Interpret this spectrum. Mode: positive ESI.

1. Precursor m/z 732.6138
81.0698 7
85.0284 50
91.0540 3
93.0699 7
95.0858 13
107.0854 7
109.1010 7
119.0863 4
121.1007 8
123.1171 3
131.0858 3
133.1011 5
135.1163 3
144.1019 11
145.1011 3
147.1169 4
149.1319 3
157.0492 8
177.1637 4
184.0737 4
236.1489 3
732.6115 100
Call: Formula only (level 4): ion C45H82NO6+; adduct uncertain. Retention 1393 s.
Peak assignments: 81.0698 = C6H9+; 85.0284 = C4H5O2+; 91.0540 = C7H7+; 93.0699 = C7H9+; 95.0858 = C7H11+; 107.0854 = C8H11+; 109.1010 = C8H13+; 119.0863 = C9H11+; 121.1007 = C9H13+; 123.1171 = C9H15+; 131.0858 = C10H11+; 133.1011 = C10H13+; 135.1163 = C10H15+; 145.1011 = C11H13+; 147.1169 = C11H15+; 149.1319 = C11H17+; 157.0492 = C7H9O4+; 177.1637 = C13H21+; 236.1489 = C10H22NO5+; 732.6115 = C45H82NO6+ precursor

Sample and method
Source: Orbicella faveolata
Mass spectrometer: impact II
Study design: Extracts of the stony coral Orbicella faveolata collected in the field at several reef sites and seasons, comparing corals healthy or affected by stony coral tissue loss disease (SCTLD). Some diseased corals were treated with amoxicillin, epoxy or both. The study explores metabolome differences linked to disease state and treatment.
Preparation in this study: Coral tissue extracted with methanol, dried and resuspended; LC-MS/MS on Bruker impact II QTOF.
Sample: material: coral tissue extract; time: Winter
Project: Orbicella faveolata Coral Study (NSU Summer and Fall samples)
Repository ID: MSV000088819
